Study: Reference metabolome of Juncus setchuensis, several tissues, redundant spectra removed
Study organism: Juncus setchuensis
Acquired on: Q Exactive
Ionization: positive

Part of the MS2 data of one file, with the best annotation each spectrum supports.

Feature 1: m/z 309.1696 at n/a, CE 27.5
peak_mz:55.0551 int:13 ion:C4H7+
peak_mz:57.0344 int:20 ion:C3H5O+
peak_mz:67.0551 int:37 ion:C5H7+
peak_mz:79.0550 int:28 ion:C6H7+
peak_mz:81.0342 int:31 ion:C5H5O+
peak_mz:81.0707 int:20 ion:C6H9+
peak_mz:91.0549 int:23 ion:C7H7+
peak_mz:93.0704 int:23 ion:C7H9+
peak_mz:95.0497 int:100 ion:C6H7O+
peak_mz:95.0861 int:12 ion:C7H11+
peak_mz:105.0704 int:14 ion:C8H9+
peak_mz:107.0497 int:14 ion:C7H7O+
peak_mz:107.0860 int:16 ion:C8H11+
peak_mz:109.0289 int:15 ion:C6H5O2+
peak_mz:117.0701 int:10 ion:C9H9+
peak_mz:119.0859 int:14 ion:C9H11+
peak_mz:123.0443 int:68 ion:C7H7O2+
peak_mz:129.0701 int:9 ion:C10H9+
peak_mz:135.1170 int:10 ion:C10H15+
peak_mz:145.1012 int:15 ion:C11H13+
peak_mz:147.0439 int:10 ion:C9H7O2+
peak_mz:147.0805 int:9 ion:C10H11O+
peak_mz:163.1119 int:25 ion:C11H15O+
peak_mz:189.1271 int:13 ion:C13H17O+
peak_mz:207.1379 int:19 ion:C13H19O2+
peak_mz:217.1222 int:10 ion:C14H17O2+ (loss of C3H8O3)
peak_mz:235.1329 int:67 ion:C14H19O3+ (loss of C3H6O2)
peak_mz:309.1697 int:56 ion:C17H25O5+ (precursor)
Call: Ion formula C17H25O5+; adduct and structure open. Confidence 0.98.

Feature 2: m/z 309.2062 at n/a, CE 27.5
peak_mz:55.0188 int:5 ion:C3H3O+
peak_mz:55.0552 int:19 ion:C4H7+
peak_mz:67.0551 int:25 ion:C5H7+
peak_mz:69.0708 int:5 ion:C5H9+
peak_mz:79.0550 int:41 ion:C6H7+
peak_mz:81.0707 int:17 ion:C6H9+
peak_mz:83.0862 int:10 ion:C6H11+
peak_mz:91.0549 int:21 ion:C7H7+
peak_mz:93.0706 int:20 ion:C7H9+
peak_mz:95.0498 int:8 ion:C6H7O+
peak_mz:95.0862 int:9 ion:C7H11+
peak_mz:97.1019 int:11 ion:C7H13+
peak_mz:105.0705 int:10 ion:C8H9+
peak_mz:107.0497 int:100 ion:C7H7O+
peak_mz:107.0860 int:19 ion:C8H11+
peak_mz:109.1016 int:20 ion:C8H13+
peak_mz:117.0703 int:9 ion:C9H9+
peak_mz:119.0859 int:23 ion:C9H11+
peak_mz:121.1016 int:9 ion:C9H13+
peak_mz:125.0964 int:9 ion:C8H13O+
peak_mz:131.0858 int:7 ion:C10H11+
peak_mz:135.0807 int:46 ion:C9H11O+
peak_mz:137.0962 int:9 ion:C9H13O+
peak_mz:145.1015 int:8 ion:C11H13+
peak_mz:147.0805 int:9 ion:C10H11O+
peak_mz:173.1177 int:19 ion:C9H17O3+
peak_mz:273.1853 int:17 ion:C18H25O2+ (loss of 2 H2O)
peak_mz:291.1955 int:21 ion:C18H27O3+ (loss of H2O)
Call: Ion formula C18H29O4+; adduct and structure open. Confidence 1.00.

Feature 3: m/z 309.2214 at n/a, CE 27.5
peak_mz:55.0551 int:18 ion:C4H7+
peak_mz:67.0551 int:33 ion:C5H7+
peak_mz:79.0550 int:34 ion:C6H7+
peak_mz:81.0706 int:42 ion:C6H9+
peak_mz:91.0549 int:49 ion:C7H7+
peak_mz:93.0706 int:70 ion:C7H9+
peak_mz:95.0498 int:57 ion:C6H7O+
peak_mz:95.0861 int:39 ion:C7H11+
peak_mz:97.0654 int:21 ion:C6H9O+
peak_mz:105.0704 int:90 ion:C8H9+
peak_mz:107.0861 int:40 ion:C8H11+
peak_mz:109.1016 int:25 ion:C8H13+
peak_mz:117.0703 int:18 ion:C9H9+
peak_mz:119.0859 int:74 ion:C9H11+
peak_mz:121.1016 int:100 ion:C9H13+
peak_mz:131.0857 int:35 ion:C10H11+
peak_mz:133.1015 int:49 ion:C10H13+
peak_mz:142.0783 int:18 ion:C11H10+•
peak_mz:143.0858 int:35 ion:C11H11+
peak_mz:145.1014 int:52 ion:C11H13+
peak_mz:157.1016 int:39 ion:C12H13+
peak_mz:159.1169 int:41 ion:C12H15+
peak_mz:169.1016 int:22 ion:C13H13+
peak_mz:171.1170 int:27 ion:C13H15+
peak_mz:173.1332 int:20 ion:C13H17+
peak_mz:185.1326 int:17 ion:C14H17+
peak_mz:187.1479 int:16 ion:C14H19+
peak_mz:309.2213 int:99 ion:C22H29O+ (precursor)
Call: Ion formula C22H29O+; adduct and structure open. Confidence 0.97.
Structure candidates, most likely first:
  CC(C=CC=C(C)C=CC1C(C)=CC(O)CC1(C)C)=CC=CC=O as [M+H-H2O]+: 0.19
  CC(C=CC=C(C)C=CC=CC1=C(C)C=CCC1(C)C)=CC=O as [M+H]+: 0.11
  2,6,11,15-tetramethyloctadeca-2,4,6,8,10,12,14,16-octaenal, CC=CC(C)=CC=CC(C)=CC=CC=C(C)C=CC=C(C)C=O as [M+H]+: 0.04
  none of these: 0.66

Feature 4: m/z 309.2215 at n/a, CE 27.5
peak_mz:55.0552 int:17 ion:C4H7+
peak_mz:67.0552 int:25 ion:C5H7+
peak_mz:69.0708 int:13 ion:C5H9+
peak_mz:79.0550 int:28 ion:C6H7+
peak_mz:81.0707 int:34 ion:C6H9+
peak_mz:91.0550 int:37 ion:C7H7+
peak_mz:93.0705 int:57 ion:C7H9+
peak_mz:95.0498 int:46 ion:C6H7O+
peak_mz:95.0862 int:33 ion:C7H11+
peak_mz:97.0653 int:15 ion:C6H9O+
peak_mz:105.0705 int:75 ion:C8H9+
peak_mz:107.0860 int:32 ion:C8H11+
peak_mz:109.1016 int:21 ion:C8H13+
peak_mz:119.0860 int:58 ion:C9H11+
peak_mz:121.1016 int:100 ion:C9H13+
peak_mz:131.0858 int:26 ion:C10H11+
peak_mz:133.1014 int:41 ion:C10H13+
peak_mz:142.0780 int:13 ion:C11H10+•
peak_mz:143.0859 int:27 ion:C11H11+
peak_mz:145.1015 int:44 ion:C11H13+
peak_mz:157.1014 int:33 ion:C12H13+
peak_mz:159.1171 int:28 ion:C12H15+
peak_mz:169.1013 int:19 ion:C13H13+
peak_mz:171.1173 int:16 ion:C13H15+
peak_mz:173.1327 int:16 ion:C13H17+
peak_mz:183.1174 int:13 ion:C14H15+
peak_mz:187.1484 int:16 ion:C14H19+
peak_mz:309.2216 int:67 ion:C22H29O+ (precursor)
Call: Ion formula C22H29O+; adduct and structure open. Confidence 0.97.

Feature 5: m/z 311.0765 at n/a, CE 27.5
peak_mz:53.0395 int:7 ion:C4H5+
peak_mz:95.0498 int:6 ion:C6H7O+
peak_mz:105.0340 int:100 ion:C7H5O+
Call: Likely formula C14H14O8 ([M+H]+, ion C14H15O8+). Confidence 0.89.
